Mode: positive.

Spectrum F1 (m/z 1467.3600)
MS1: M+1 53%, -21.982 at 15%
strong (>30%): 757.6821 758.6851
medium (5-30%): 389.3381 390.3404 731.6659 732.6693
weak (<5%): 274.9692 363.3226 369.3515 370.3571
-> Unknown. Eluted at 1122 s. CE 25.

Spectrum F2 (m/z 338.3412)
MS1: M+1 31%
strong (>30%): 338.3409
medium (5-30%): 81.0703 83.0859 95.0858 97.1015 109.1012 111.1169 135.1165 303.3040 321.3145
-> Ion C22H44NO+, likely [M+H]+ of C22H43NO; structure open. Likely class: Fatty Acyls. Eluted at 1133 s. CE 25.
Peak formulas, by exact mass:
- 338.3409 = C22H44NO+ precursor
- 321.3145 = C22H41O+ (loss of NH3)
- 303.3040 = C22H39+ (loss of H2O + NH3)
- 135.1165 = C10H15+
- 111.1169 = C8H15+
- 109.1012 = C8H13+
- 97.1015 = C7H13+
- 95.0858 = C7H11+
- 83.0859 = C6H11+
- 81.0703 = C6H9+

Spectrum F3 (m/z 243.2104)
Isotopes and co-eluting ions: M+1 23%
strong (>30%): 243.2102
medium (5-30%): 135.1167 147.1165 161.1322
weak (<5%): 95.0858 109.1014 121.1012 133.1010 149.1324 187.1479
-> Composition C18H27+; not identified further. Eluted at 1131 s. CE 25.
Peak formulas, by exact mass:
- 243.2102 = C18H27+ precursor
- 187.1479 = C14H19+ (loss of C4H8)
- 161.1322 = C12H17+ (loss of C6H10)
- 149.1324 = C11H17+ (loss of C7H10)
- 147.1165 = C11H15+ (loss of C7H12)
- 135.1167 = C10H15+
- 133.1010 = C10H13+
- 121.1012 = C9H13+
- 109.1014 = C8H13+
- 95.0858 = C7H11+

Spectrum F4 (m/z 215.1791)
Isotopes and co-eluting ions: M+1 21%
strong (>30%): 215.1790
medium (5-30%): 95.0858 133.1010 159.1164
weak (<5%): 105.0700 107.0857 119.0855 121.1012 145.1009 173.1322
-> Composition C16H23+; not identified further. Eluted at 1131 s. CE 25.
Peak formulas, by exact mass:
- 215.1790 = C16H23+ precursor
- 173.1322 = C13H17+ (loss of C3H6)
- 159.1164 = C12H15+ (loss of C4H8)
- 145.1009 = C11H13+ (loss of C5H10)
- 133.1010 = C10H13+ (loss of C6H10)
- 121.1012 = C9H13+ (loss of C7H10)
- 119.0855 = C9H11+ (loss of C7H12)
- 107.0857 = C8H11+
- 105.0700 = C8H9+
- 95.0858 = C7H11+

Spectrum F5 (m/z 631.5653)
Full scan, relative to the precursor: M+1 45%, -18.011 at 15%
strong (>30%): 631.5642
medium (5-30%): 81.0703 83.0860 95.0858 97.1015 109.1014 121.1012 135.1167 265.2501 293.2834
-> Composition C41H75O4+; not identified further. Likely class: Glycerolipids. Eluted at 1123 s. CE 25.
Peak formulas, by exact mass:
- 631.5642 = C41H75O4+ precursor
- 293.2834 = C20H37O+
- 135.1167 = C10H15+
- 121.1012 = C9H13+
- 109.1014 = C8H13+
- 97.1015 = C7H13+
- 95.0858 = C7H11+
- 83.0860 = C6H11+
- 81.0703 = C6H9+

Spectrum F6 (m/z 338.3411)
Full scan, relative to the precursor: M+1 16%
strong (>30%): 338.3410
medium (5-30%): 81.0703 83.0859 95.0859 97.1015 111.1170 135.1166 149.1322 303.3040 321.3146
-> Ion C22H44NO+, likely [M+H]+ of C22H43NO; structure open. Eluted at 1120 s. CE 25.
Peak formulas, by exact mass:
- 338.3410 = C22H44NO+ precursor
- 321.3146 = C22H41O+ (loss of NH3)
- 303.3040 = C22H39+ (loss of H2O + NH3)
- 149.1322 = C11H17+
- 135.1166 = C10H15+
- 111.1170 = C8H15+
- 97.1015 = C7H13+
- 95.0859 = C7H11+
- 83.0859 = C6H11+
- 81.0703 = C6H9+

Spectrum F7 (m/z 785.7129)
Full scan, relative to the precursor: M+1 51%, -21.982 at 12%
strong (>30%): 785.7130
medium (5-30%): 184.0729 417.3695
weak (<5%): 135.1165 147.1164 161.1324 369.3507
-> Unassigned. Eluted at 1128 s. CE 25.

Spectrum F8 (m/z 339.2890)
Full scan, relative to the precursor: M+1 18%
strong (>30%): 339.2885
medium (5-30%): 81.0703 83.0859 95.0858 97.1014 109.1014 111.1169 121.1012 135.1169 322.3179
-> Ion C21H39O3+, likely [M+H-H2O]+ of C21H40O4; structure open. Likely class: Glycerolipids. Eluted at 1130 s. CE 25.
Peak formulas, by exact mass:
- 339.2885 = C21H39O3+ precursor
- 135.1169 = C10H15+
- 121.1012 = C9H13+
- 111.1169 = C8H15+
- 109.1014 = C8H13+
- 97.1014 = C7H13+
- 95.0858 = C7H11+
- 83.0859 = C6H11+
- 81.0703 = C6H9+

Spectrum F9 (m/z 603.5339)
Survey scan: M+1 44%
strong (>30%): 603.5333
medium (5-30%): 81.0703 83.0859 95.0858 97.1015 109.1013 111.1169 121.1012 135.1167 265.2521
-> Composition C39H71O4+; not identified further. Likely class: Glycerolipids. Eluted at 1134 s. CE 25.
Peak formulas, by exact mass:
- 603.5333 = C39H71O4+ precursor
- 265.2521 = C18H33O+
- 135.1167 = C10H15+
- 121.1012 = C9H13+
- 111.1169 = C8H15+
- 109.1013 = C8H13+
- 97.1015 = C7H13+
- 95.0858 = C7H11+
- 83.0859 = C6H11+
- 81.0703 = C6H9+

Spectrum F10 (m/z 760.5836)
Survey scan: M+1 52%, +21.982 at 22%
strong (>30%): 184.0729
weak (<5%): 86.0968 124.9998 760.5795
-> Ion C42H83NO8P+, likely [M+H]+ of C42H82NO8P; structure open. Eluted at 1127 s. CE 25.
Peak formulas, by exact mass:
- 760.5795 = C42H83NO8P+ precursor
- 184.0729 = C5H15NO4P+

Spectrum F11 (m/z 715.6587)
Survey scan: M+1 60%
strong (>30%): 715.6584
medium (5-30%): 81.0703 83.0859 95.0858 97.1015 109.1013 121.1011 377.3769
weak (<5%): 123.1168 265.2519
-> Ion C47H87O4+, likely [M+H-H2O]+ of C47H88O5; structure open. Eluted at 1126 s. CE 25.
Peak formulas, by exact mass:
- 715.6584 = C47H87O4+ precursor
- 377.3769 = C26H49O+
- 265.2519 = C18H33O+
- 123.1168 = C9H15+
- 121.1011 = C9H13+
- 109.1013 = C8H13+
- 97.1015 = C7H13+
- 95.0858 = C7H11+
- 83.0859 = C6H11+
- 81.0703 = C6H9+

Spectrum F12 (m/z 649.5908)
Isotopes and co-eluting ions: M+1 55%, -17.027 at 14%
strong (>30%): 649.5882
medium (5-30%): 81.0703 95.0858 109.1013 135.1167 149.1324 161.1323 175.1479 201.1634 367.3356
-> Not annotated. Eluted at 1120 s. CE 25.

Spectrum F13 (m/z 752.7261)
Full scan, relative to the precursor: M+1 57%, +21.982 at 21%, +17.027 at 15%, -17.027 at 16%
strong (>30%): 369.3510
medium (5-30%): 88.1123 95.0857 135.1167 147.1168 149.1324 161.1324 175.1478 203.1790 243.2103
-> Level 3: CE 24:1 | C51H90O2 | [M+NH4]+. The chain is known only by its carbons and double bonds. Eluted at 1125 s. CE 25.
Peak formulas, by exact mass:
- 369.3510 = C27H45+
- 243.2103 = C18H27+
- 203.1790 = C15H23+
- 175.1478 = C13H19+
- 161.1324 = C12H17+
- 149.1324 = C11H17+
- 147.1168 = C11H15+
- 135.1167 = C10H15+
- 95.0857 = C7H11+
- 88.1123 = C5H14N+

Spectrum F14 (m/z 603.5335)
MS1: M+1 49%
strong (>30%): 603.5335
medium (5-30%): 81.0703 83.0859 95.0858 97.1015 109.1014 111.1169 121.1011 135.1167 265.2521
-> Composition C39H71O4+; not identified further. Likely class: Glycerolipids. Eluted at 1120 s. CE 25.
Peak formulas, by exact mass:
- 603.5335 = C39H71O4+ precursor
- 265.2521 = C18H33O+
- 135.1167 = C10H15+
- 121.1011 = C9H13+
- 111.1169 = C8H15+
- 109.1014 = C8H13+
- 97.1015 = C7H13+
- 95.0858 = C7H11+
- 83.0859 = C6H11+
- 81.0703 = C6H9+

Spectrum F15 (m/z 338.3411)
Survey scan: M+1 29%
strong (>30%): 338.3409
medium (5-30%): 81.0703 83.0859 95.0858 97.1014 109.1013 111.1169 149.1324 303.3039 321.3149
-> Ion C22H44NO+, likely [M+H]+ of C22H43NO; structure open. Likely class: Fatty Acyls. Eluted at 1127 s. CE 25.
Peak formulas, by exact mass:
- 338.3409 = C22H44NO+ precursor
- 321.3149 = C22H41O+ (loss of NH3)
- 303.3039 = C22H39+ (loss of H2O + NH3)
- 149.1324 = C11H17+
- 111.1169 = C8H15+
- 109.1013 = C8H13+
- 97.1014 = C7H13+
- 95.0858 = C7H11+
- 83.0859 = C6H11+
- 81.0703 = C6H9+

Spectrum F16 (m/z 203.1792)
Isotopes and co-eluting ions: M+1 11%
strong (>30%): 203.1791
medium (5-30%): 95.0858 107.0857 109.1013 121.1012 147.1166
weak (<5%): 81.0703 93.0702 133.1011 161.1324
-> Composition C15H23+; not identified further. Eluted at 1132 s. CE 25.
Peak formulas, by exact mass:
- 203.1791 = C15H23+ precursor
- 161.1324 = C12H17+ (loss of C3H6)
- 147.1166 = C11H15+ (loss of C4H8)
- 133.1011 = C10H13+ (loss of C5H10)
- 121.1012 = C9H13+ (loss of C6H10)
- 109.1013 = C8H13+ (loss of C7H10)
- 107.0857 = C8H11+ (loss of C7H12)
- 95.0858 = C7H11+
- 93.0702 = C7H9+
- 81.0703 = C6H9+

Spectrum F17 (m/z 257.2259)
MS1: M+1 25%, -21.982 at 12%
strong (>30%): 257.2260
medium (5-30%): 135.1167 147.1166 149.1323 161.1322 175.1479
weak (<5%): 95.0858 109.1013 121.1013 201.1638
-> Composition C19H29+; not identified further. Likely class: Steroids and steroid derivatives. Eluted at 1131 s. CE 25.
Peak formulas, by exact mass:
- 257.2260 = C19H29+ precursor
- 201.1638 = C15H21+ (loss of C4H8)
- 175.1479 = C13H19+ (loss of C6H10)
- 161.1322 = C12H17+ (loss of C7H12)
- 149.1323 = C11H17+
- 147.1166 = C11H15+
- 135.1167 = C10H15+
- 121.1013 = C9H13+
- 109.1013 = C8H13+
- 95.0858 = C7H11+

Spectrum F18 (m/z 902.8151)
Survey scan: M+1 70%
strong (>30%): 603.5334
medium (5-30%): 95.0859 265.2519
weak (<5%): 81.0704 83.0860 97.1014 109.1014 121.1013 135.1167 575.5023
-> Level 3: TG 54:3 | C57H104O6 | [M+NH4]+. Eluted at 1121 s. CE 25.
Peak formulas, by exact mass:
- 603.5334 = C39H71O4+
- 265.2519 = C18H33O+
- 121.1013 = C9H13+
- 95.0859 = C7H11+
- 81.0704 = C6H9+

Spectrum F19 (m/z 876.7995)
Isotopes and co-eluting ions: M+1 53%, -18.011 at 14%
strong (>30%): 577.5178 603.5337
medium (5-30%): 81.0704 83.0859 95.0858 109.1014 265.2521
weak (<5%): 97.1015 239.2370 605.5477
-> Lipid: TG 52:2 (C55H102O6, [M+NH4]+). Eluted at 1123 s. CE 25.
Peak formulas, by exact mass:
- 603.5337 = C39H71O4+
- 577.5178 = C37H69O4+
- 265.2521 = C18H33O+
- 109.1014 = C8H13+
- 97.1015 = C7H13+
- 95.0858 = C7H11+
- 83.0859 = C6H11+
- 81.0704 = C6H9+

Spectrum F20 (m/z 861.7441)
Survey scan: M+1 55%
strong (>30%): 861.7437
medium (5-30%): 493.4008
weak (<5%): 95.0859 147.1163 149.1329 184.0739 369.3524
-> No annotation. Eluted at 1121 s. CE 25.

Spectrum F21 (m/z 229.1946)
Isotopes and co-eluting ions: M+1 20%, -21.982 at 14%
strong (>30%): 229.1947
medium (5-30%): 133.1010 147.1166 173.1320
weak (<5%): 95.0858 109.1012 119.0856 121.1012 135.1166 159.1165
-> Composition C17H25+; not identified further. Eluted at 1132 s. CE 25.
Peak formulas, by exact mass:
- 229.1947 = C17H25+ precursor
- 173.1320 = C13H17+ (loss of C4H8)
- 159.1165 = C12H15+ (loss of C5H10)
- 147.1166 = C11H15+ (loss of C6H10)
- 135.1166 = C10H15+ (loss of C7H10)
- 133.1010 = C10H13+ (loss of C7H12)
- 121.1012 = C9H13+
- 119.0856 = C9H11+
- 109.1012 = C8H13+
- 95.0858 = C7H11+

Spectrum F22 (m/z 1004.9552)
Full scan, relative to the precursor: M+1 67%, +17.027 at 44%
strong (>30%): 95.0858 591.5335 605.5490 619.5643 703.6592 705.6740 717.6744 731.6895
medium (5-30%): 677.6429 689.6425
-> triacylglycerol; TG 61:1; C64H122O6; [M+NH4]+. Eluted at 1123 s. CE 25.
Peak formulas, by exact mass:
- 731.6895 = C48H91O4+
- 717.6744 = C47H89O4+
- 705.6740 = C46H89O4+
- 703.6592 = C46H87O4+
- 677.6429 = C44H85O4+
- 605.5490 = C39H73O4+
- 591.5335 = C38H71O4+
- 95.0858 = C7H11+

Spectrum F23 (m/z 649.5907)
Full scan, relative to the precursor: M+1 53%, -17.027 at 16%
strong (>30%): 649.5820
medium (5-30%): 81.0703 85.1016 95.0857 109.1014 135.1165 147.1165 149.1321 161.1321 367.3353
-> Unknown. Eluted at 1134 s. CE 25.

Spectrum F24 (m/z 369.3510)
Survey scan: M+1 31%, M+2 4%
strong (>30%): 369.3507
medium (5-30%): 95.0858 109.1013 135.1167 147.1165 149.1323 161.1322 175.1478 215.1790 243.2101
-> Composition C27H45+; not identified further. Eluted at 1129 s. CE 25.
Peak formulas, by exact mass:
- 369.3507 = C27H45+ precursor
- 243.2101 = C18H27+
- 215.1790 = C16H23+
- 175.1478 = C13H19+
- 161.1322 = C12H17+
- 149.1323 = C11H17+
- 147.1165 = C11H15+
- 135.1167 = C10H15+
- 109.1013 = C8H13+
- 95.0858 = C7H11+

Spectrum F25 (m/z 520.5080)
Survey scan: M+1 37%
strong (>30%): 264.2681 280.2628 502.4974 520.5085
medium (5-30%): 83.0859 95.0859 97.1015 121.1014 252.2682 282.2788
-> Cer 18:1;O2/16:0, C34H67NO3, [M+H-H2O]+; ceramide by its class-specific fragments. Double-bond positions are not determined. Eluted at 1126 s. CE 25.
Peak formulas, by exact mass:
- 520.5085 = C34H66NO2+ precursor
- 502.4974 = C34H64NO+ (loss of H2O)
- 282.2788 = C18H36NO+
- 280.2628 = C18H34NO+
- 264.2681 = C18H34N+
- 252.2682 = C17H34N+
- 121.1014 = C9H13+
- 97.1015 = C7H13+
- 95.0859 = C7H11+
- 83.0859 = C6H11+

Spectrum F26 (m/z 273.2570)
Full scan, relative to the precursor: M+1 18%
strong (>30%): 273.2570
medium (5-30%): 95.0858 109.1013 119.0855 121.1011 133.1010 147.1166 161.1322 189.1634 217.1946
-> Composition C20H33+; not identified further. Eluted at 1132 s. CE 25.
Peak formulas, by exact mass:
- 273.2570 = C20H33+ precursor
- 217.1946 = C16H25+ (loss of C4H8)
- 189.1634 = C14H21+ (loss of C6H12)
- 161.1322 = C12H17+
- 147.1166 = C11H15+
- 133.1010 = C10H13+
- 121.1011 = C9H13+
- 119.0855 = C9H11+
- 109.1013 = C8H13+
- 95.0858 = C7H11+

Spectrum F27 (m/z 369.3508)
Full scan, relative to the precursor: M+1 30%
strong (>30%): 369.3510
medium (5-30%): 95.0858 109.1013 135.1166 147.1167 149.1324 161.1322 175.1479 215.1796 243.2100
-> Composition C27H45+; not identified further. Likely class: Steroids and steroid derivatives. Possibly formed in the source. Eluted at 1122 s. CE 25.
Peak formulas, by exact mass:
- 369.3510 = C27H45+ precursor
- 243.2100 = C18H27+
- 215.1796 = C16H23+
- 175.1479 = C13H19+
- 161.1322 = C12H17+
- 149.1324 = C11H17+
- 147.1167 = C11H15+
- 135.1166 = C10H15+
- 109.1013 = C8H13+
- 95.0858 = C7H11+

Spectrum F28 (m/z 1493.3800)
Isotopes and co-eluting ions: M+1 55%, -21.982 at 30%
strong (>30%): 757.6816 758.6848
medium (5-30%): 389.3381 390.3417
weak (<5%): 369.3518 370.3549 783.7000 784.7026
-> No annotation. Eluted at 1120 s. CE 25.

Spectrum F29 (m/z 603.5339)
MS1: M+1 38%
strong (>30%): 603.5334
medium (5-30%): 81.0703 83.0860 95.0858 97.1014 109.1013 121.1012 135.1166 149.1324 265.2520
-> Composition C39H71O4+; not identified further. Likely class: Glycerolipids. Eluted at 1127 s. CE 25.
Peak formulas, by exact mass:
- 603.5334 = C39H71O4+ precursor
- 265.2520 = C18H33O+
- 149.1324 = C11H17+
- 135.1166 = C10H15+
- 121.1012 = C9H13+
- 109.1013 = C8H13+
- 97.1014 = C7H13+
- 95.0858 = C7H11+
- 83.0860 = C6H11+
- 81.0703 = C6H9+

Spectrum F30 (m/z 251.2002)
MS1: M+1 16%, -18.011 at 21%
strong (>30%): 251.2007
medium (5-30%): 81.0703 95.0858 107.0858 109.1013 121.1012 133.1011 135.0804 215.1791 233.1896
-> Composition C16H27O2+; not identified further. Eluted at 1127 s. CE 25.
Peak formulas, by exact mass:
- 251.2007 = C16H27O2+ precursor
- 233.1896 = C16H25O+ (loss of H2O)
- 215.1791 = C16H23+ (loss of 2 H2O)
- 135.0804 = C9H11O+
- 133.1011 = C10H13+
- 121.1012 = C9H13+
- 109.1013 = C8H13+
- 107.0858 = C8H11+
- 95.0858 = C7H11+
- 81.0703 = C6H9+

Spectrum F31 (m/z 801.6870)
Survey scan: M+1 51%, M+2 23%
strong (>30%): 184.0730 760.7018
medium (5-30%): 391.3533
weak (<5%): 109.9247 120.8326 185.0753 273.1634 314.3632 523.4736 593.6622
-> Unknown. Eluted at 1132 s. CE 25.

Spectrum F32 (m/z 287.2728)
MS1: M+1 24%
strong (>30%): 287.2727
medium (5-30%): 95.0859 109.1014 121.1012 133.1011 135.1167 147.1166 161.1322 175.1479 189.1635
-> Composition C21H35+; not identified further. Eluted at 1131 s. CE 25.
Peak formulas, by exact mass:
- 287.2727 = C21H35+ precursor
- 189.1635 = C14H21+ (loss of C7H14)
- 175.1479 = C13H19+
- 161.1322 = C12H17+
- 147.1166 = C11H15+
- 135.1167 = C10H15+
- 133.1011 = C10H13+
- 121.1012 = C9H13+
- 109.1014 = C8H13+
- 95.0859 = C7H11+

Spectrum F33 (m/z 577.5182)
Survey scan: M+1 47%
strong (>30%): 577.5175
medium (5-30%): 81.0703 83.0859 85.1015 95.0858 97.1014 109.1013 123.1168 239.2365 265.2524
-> Composition C37H69O4+; not identified further. Eluted at 1122 s. CE 25.
Peak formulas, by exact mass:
- 577.5175 = C37H69O4+ precursor
- 265.2524 = C18H33O+
- 239.2365 = C16H31O+
- 123.1168 = C9H15+
- 109.1013 = C8H13+
- 97.1014 = C7H13+
- 95.0858 = C7H11+
- 85.1015 = C6H13+
- 83.0859 = C6H11+
- 81.0703 = C6H9+

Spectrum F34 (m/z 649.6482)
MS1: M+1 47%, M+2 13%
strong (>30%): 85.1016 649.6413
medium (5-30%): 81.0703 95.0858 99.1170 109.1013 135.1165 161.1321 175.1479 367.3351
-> Unassigned. Eluted at 1130 s. CE 25.

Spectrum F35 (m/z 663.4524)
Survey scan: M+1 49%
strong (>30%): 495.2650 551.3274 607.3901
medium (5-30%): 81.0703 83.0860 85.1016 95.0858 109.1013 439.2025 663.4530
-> Level 2: Tris(2,4-di-tert-butylphenyl)phosphate | C42H63O4P | [M+H]+ | CC(C)(C)c1ccc(OP(=O)(Oc2ccc(C(C)(C)C)cc2C(C)(C)C)Oc2ccc(C(C)(C)C)cc2C(C)(C)C)c(C(C)(C)C)c1 Stereochemistry is not determined. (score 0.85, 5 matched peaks). Eluted at 1133 s. CE 25.
Peak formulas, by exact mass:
- 663.4530 = C42H64O4P+ precursor
- 607.3901 = C38H56O4P+ (loss of C4H8)
- 551.3274 = C34H48O4P+
- 495.2650 = C30H40O4P+
- 439.2025 = C26H32O4P+

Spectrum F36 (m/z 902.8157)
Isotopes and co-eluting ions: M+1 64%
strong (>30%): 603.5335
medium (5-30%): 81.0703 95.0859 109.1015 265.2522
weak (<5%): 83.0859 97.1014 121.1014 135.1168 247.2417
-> Level 3: TG 54:3 | C57H104O6 | [M+NH4]+. Eluted at 1128 s. CE 25.
Peak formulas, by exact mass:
- 603.5335 = C39H71O4+
- 265.2522 = C18H33O+
- 109.1015 = C8H13+
- 97.1014 = C7H13+
- 95.0859 = C7H11+
- 83.0859 = C6H11+
- 81.0703 = C6H9+

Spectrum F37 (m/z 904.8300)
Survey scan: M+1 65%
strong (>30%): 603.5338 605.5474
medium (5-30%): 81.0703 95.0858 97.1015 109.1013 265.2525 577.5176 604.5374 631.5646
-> Level 3: TG 54:2 | C57H106O6 | [M+NH4]+. Eluted at 1125 s. CE 25.
Peak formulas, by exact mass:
- 631.5646 = C41H75O4+
- 603.5338 = C39H71O4+
- 265.2525 = C18H33O+
- 109.1013 = C8H13+
- 97.1015 = C7H13+
- 95.0858 = C7H11+
- 81.0703 = C6H9+

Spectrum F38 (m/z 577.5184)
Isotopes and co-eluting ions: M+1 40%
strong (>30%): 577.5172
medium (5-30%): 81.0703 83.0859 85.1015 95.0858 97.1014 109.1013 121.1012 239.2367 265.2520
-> Composition C37H69O4+; not identified further. Likely class: Glycerolipids. Eluted at 1129 s. CE 25.
Peak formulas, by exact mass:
- 577.5172 = C37H69O4+ precursor
- 265.2520 = C18H33O+
- 239.2367 = C16H31O+
- 121.1012 = C9H13+
- 109.1013 = C8H13+
- 97.1014 = C7H13+
- 95.0858 = C7H11+
- 85.1015 = C6H13+
- 83.0859 = C6H11+
- 81.0703 = C6H9+

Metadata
Organism: Homo sapiens
Instrument: ABI Sciex 6600 TripleTOF
Sample metadata: material: Cultured cells; strain: PLC/PRF/5 (PLC) hepatocellular carcinoma cell line; genotype: wild type; chromatography: HILIC; ACQUITY UPLC BEH Amide (100 x 2.1mm,1.7um)
Dataset: A Mammalian Conserved Circular RNA CircLARP2 Regulates Hepatocellular Carcinoma Metastasis and Lipid Metabolism (Part 1)
Accession: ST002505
